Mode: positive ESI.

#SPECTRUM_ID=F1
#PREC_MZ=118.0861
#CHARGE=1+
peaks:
    52.9231=5
    58.0654=86 "C3H8N+ (loss of C2H4O2)"
    59.0733=40
    88.9774=5
    118.0860=100 "precursor"
$$$$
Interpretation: Composition C5H12NO2+; not identified further. Estimated probability 1.00. Retention time: 302 s.

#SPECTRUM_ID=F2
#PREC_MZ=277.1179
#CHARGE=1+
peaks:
    65.0387=9 "C5H5+"
    72.0809=10 "C4H10N+"
    91.0541=55 "C7H7+ (loss of C7H10N2O4)"
    114.1024=14
    115.0865=5 "C5H11N2O+ (loss of C9H6O3)"
    119.0490=51 "C8H7O+ (loss of C6H10N2O3)"
    147.0438=100 "C9H7O2+ (loss of C5H10N2O2)"
    218.1170=4 "C13H16NO2+ (loss of CHNO2)"
    260.1388=11
$$$$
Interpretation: Likely formula C14H16N2O4 ([M+H]+, ion C14H17N2O4+). Estimated probability 0.90. Retention time: 270 s.

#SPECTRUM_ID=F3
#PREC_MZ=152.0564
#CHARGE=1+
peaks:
    55.0294=7 "C2H3N2+ (loss of C3H3N3O)"
    65.0135=1 "C3HN2+ (loss of C2H5N3O)"
    80.0241=3 "C3H2N3+ (loss of C2H4N2O)"
    82.0400=4 "C3H4N3+ (loss of C2H2N2O)"
    93.0081=2 "C4HN2O+ (loss of CH5N3)"
    107.0349=2 "C4H3N4+ (loss of CH3NO)"
    109.0510=3 "C4H5N4+ (loss of HNCO)"
    110.0347=18 "C4H4N3O+ (loss of CH2N2)"
    128.0453=12
    134.0456=2 "C5H4N5+ (loss of H2O)"
    134.0592=1
    135.0300=4 "C5H3N4O+ (loss of NH3)"
    152.0565=100 "precursor"
$$$$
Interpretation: Composition C5H6N5O+; not identified further. Class: Imidazopyrimidines. Estimated probability 1.00. Retention time: 306 s.

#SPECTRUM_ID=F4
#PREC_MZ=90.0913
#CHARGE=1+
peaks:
    63.0465=4
    70.0651=11
    72.0808=100 "C4H10N+ (loss of H2O)"
    90.0912=97 "precursor"
$$$$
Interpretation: Likely formula C4H11NO ([M+H]+, ion C4H12NO+). Estimated probability 0.98. Retention time: 275 s.
Ranked candidates for C4H11NO [M+H]+: Dimethylethanolamine, CN(C)CCO, p=0.39 | 2-(ethylamino)ethanol, CCNCCO, p=0.08 | propan-2-yloxymethanamine, CC(C)OCN, p=0.07 | none of these, p=0.46

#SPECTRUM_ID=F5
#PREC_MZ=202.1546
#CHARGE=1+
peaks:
    58.0654=17 "C3H8N+ (loss of C6H12N2O2)"
    84.0806=10 "C5H10N+ (loss of C4H10N2O2)"
    112.0368=9
    113.0207=10
    144.1017=100 "C7H14NO2+ (loss of C2H6N2)"
$$$$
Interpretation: Composition C9H20N3O2+; not identified further. Estimated probability 0.97. Retention time: 402 s.

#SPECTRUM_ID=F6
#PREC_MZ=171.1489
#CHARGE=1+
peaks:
    55.0545=54 "C4H7+ (loss of C5H12N2O)"
    70.0650=4 "C4H8N+ (loss of C5H11NO)"
    72.0444=100 "C3H6NO+ (loss of C6H13N)"
    83.0854=17 "C6H11+ (loss of C3H8N2O)"
    89.0708=32 "C3H9N2O+ (loss of C6H10)"
    171.1490=68 "precursor"
$$$$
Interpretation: Likely formula C9H18N2O ([M+H]+, ion C9H19N2O+). Estimated probability 0.88. Retention time: 245 s.
Ranked candidates for C9H18N2O [M+H]+: 3-Cyclohexyl-1,1-dimethylurea, CN(C)C(=O)NC1CCCCC1, p=0.14 | none of these, p=0.86

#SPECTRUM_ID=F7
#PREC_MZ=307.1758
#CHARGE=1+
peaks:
    60.0557=7
    72.0809=21 "C4H10N+"
    78.0461=9
    89.0385=77 "C7H5+"
    106.0411=6
    114.1025=27 "C5H12N3+ (loss of C10H11NO3)"
    115.0862=6 "C5H11N2O+ (loss of C10H12N2O2)"
    117.0334=73 "C8H5O+ (loss of C7H18N4O2)"
    134.0358=11 "C8H6O2+•"
    135.0436=5 "C8H7O2+ (loss of C7H16N4O)"
    145.0283=100 "C9H5O2+ (loss of C6H18N4O)"
    149.0592=17 "C9H9O2+ (loss of C6H14N4O)"
    177.0545=98 "C10H9O3+ (loss of C5H14N4)"
    215.7968=6
    215.8208=6
    290.1485=16
    304.8244=4
    307.1758=86 "precursor"
$$$$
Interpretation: Composition C15H23N4O3+; not identified further. Class: Cinnamic acids and derivatives. Estimated probability 0.99. Retention time: 256 s.

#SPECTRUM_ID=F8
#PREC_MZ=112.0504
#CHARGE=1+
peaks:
    52.0185=3 "C3H2N+ (loss of CH4N2O)"
    67.0292=4 "C3H3N2+ (loss of CH3NO)"
    68.0130=4 "C3H2NO+ (loss of CH4N2)"
    69.0448=11 "C3H5N2+ (loss of HNCO)"
    70.0651=2
    94.0399=5 "C4H4N3+ (loss of H2O)"
    95.0239=29 "C4H3N2O+ (loss of NH3)"
    112.0504=100 "precursor"
$$$$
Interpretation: C4H5N3O, seen as [M+H]+. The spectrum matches Cytosine, N=c1ccnc(O)[nH]1 (MSI level 2). (Organoheterocyclic compounds / Diazines). Retention time: 235 s.

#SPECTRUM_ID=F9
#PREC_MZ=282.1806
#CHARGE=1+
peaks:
    56.0496=5
    57.0701=20 "C4H9+"
    83.0603=22 "C4H7N2+ (loss of C10H17NO3)"
    93.0446=18 "C5H5N2+ (loss of C9H19NO3)"
    95.0601=7 "C5H7N2+ (loss of C9H17NO3)"
    110.0712=100 "C5H8N3+ (loss of C9H16O3)"
    156.0765=35 "C6H10N3O2+ (loss of C8H14O)"
    236.1745=5
    282.1807=11 "precursor"
$$$$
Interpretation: C14H23N3O3, seen as [M+H]+. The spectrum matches His-C8:0, CCCCCCCC(=O)NC(Cc1ncc[nH]1)C(=O)O (MSI level 2). Retention time: 240 s.

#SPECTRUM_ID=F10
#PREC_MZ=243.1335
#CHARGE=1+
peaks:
    56.0499=25 "C3H6N+ (loss of C8H13NO4)"
    69.0700=9 "C5H9+ (loss of C6H10N2O4)"
    80.8767=4
    84.0443=100 "C4H6NO+ (loss of C7H13NO3)"
    86.0963=93 "C5H12N+ (loss of C6H7NO4)"
    129.0653=6 "C5H9N2O2+ (loss of C6H10O2)"
    132.1019=38 "C6H14NO2+ (loss of C5H5NO2)"
    197.1279=41 "C10H17N2O2+ (loss of CH2O2)"
    233.1487=4
$$$$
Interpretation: Composition C11H19N2O4+; not identified further. Class: Carboxylic acids and derivatives. Estimated probability 1.00. Retention time: 298 s.

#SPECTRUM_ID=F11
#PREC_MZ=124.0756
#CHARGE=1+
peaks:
    77.0094=5
    79.0539=6 "C6H7+ (loss of CH3NO)"
    83.0599=10
    96.0442=29 "C5H6NO+ (loss of C2H4)"
    97.0352=5
    124.0752=100 "precursor"
$$$$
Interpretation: Likely formula C7H9NO ([M+H]+, ion C7H10NO+). Estimated probability 0.90. Retention time: 267 s.
Ranked candidates for C7H9NO [M+H]+: 2-ethoxypyridine, CCOc1ccccn1, p=0.23 | 3-ethoxypyridine, CCOc1cccnc1, p=0.05 | none of these, p=0.72

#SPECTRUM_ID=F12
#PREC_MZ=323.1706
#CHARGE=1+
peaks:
    60.0558=9
    63.0232=5 "C5H3+"
    70.0652=40 "C4H8N+"
    78.0465=9
    88.0754=5 "C4H10NO+"
    89.0385=97 "C7H5+"
    91.0540=5 "C7H7+"
    112.0868=7 "C5H10N3+"
    117.0333=86 "C8H5O+"
    129.1135=9 "C5H13N4+ (loss of C10H10O4)"
    134.0356=11 "C6H4N3O+ (loss of C9H19NO3)"
    135.0434=5 "C8H7O2+ (loss of C7H16N4O2)"
    145.0282=100 "C9H5O2+ (loss of C6H18N4O2)"
    149.0594=19 "C9H9O2+ (loss of C6H14N4O2)"
    177.0544=82 "C10H9O3+ (loss of C5H14N4O)"
    214.2185=5
    214.2448=6
    305.1596=21 "C15H21N4O3+ (loss of H2O)"
    323.1707=65 "precursor"
$$$$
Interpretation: Likely formula C15H22N4O4 ([M+H]+, ion C15H23N4O4+). Class: Cinnamic acids and derivatives. Estimated probability 0.98. Retention time: 350 s.
Ranked candidates for C15H22N4O4 [M+H]+: COc1cc(C=CC(=O)NCCC(O)CNC(=N)N)ccc1O (in silico), p=0.07 | COc1cc(C=CC(=O)OC(N)CCCN=C(N)N)ccc1O (in silico), p=0.03 | none of these, p=0.90

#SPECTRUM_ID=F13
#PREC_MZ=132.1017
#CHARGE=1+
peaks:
    58.0654=86 "C3H8N+ (loss of C3H6O2)"
    59.0732=44
    86.0963=100 "C5H12N+ (loss of CH2O2)"
    117.0571=5
    132.1018=53 "precursor"
$$$$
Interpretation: Composition C6H14NO2+; not identified further. Estimated probability 1.00. Retention time: 399 s.
Ranked candidates for C6H13NO2 [M+H]+: Alanine betaine, CC(C(=O)[O-])[N+](C)(C)C, p=0.27 | none of these, p=0.73

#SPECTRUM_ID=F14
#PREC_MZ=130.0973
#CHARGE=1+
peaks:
    60.0558=5
    70.0652=100 "C4H8N+ (loss of CH4N2O)"
    71.0492=9 "C4H7O+ (loss of CH5N3)"
    112.0867=13 "C5H10N3+ (loss of H2O)"
    130.0974=15 "precursor"
$$$$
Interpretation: Likely formula C5H11N3O ([M+H]+, ion C5H12N3O+). Estimated probability 0.88. Retention time: 312 s.
Ranked candidates for C5H11N3O [M+H]+: 4-guanidinobutanal, N=C(N)NCCCC=O, p=0.30 | 2-hydroxypyrrolidine-1-carboximidamide, N=C(N)N1CCCC1O, p=0.15 | none of these, p=0.55

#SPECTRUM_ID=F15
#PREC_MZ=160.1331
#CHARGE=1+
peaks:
    55.0547=8 "C4H7+ (loss of C4H11NO2)"
    58.0653=73 "C3H8N+ (loss of C5H10O2)"
    59.0494=14 "C3H7O+ (loss of C5H11NO)"
    59.0732=35
    59.9304=11
    60.0810=96 "C3H10N+ (loss of C5H8O2)"
    92.9710=4
    115.0546=8
    160.1330=100 "precursor"
$$$$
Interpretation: Composition C8H18NO2+; not identified further. Estimated probability 1.00. Retention time: 260 s.

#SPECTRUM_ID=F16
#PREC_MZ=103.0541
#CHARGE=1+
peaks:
    51.0232=11 "C4H3+ (loss of C4H4)"
    53.0389=36 "C4H5+ (loss of C4H2)"
    67.0242=4
    77.0381=4 "C6H5+ (loss of C2H2)"
    95.0489=27
    103.0541=100 "precursor"
$$$$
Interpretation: Composition C8H7+; not identified further. Estimated probability 1.00. Retention time: 387 s.

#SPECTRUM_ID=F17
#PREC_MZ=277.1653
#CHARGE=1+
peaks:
    65.0387=8
    72.0808=11
    91.0541=59 "C7H7+ benzyl/tropylium"
    114.1024=15 "C5H12N3+ (loss of C9H9NO2)"
    115.0865=6
    119.0490=52 "C8H7O+ (loss of C6H14N4O)"
    147.0438=100 "C9H7O2+ coumaroyl acylium"
    260.1386=12 "C14H18N3O2+ (loss of NH3)"
    277.1652=52 "precursor"
$$$$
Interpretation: Level 2: Coumaroyl agmatine | C14H20N4O2 | [M+H]+ | NC(N)=NCCCCNC(=O)C=Cc1ccc(O)cc1. Retention time: 265 s.

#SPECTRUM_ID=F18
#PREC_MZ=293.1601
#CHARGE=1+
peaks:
    65.0387=11
    70.0652=22
    91.0541=66 "C7H7+"
    112.0868=6
    119.0490=60 "C8H7O+ (loss of C6H14N4O2)"
    129.1134=6
    147.0438=100 "C9H7O2+ (loss of C5H14N4O)"
    275.1496=15
    293.1600=45 "precursor"
$$$$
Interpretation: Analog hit: Coumaroyl agmatine | NC(N)=NCCCCNC(=O)C=Cc1ccc(O)cc1 | [M+H]+ | delta +15.9949 | +O. Formula C14H20N4O3, [M+H]+. Likely change: an extra oxygen (hydroxylated or oxidized form). The formula is firmer than the structure. Retention time: 372 s.

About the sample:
Acquired on: Q Exactive
Method: positive mode, MS2
Run type: pooled QC
Title: "BeerOmics" Cold Spring Harbor metabolomics course
Accession: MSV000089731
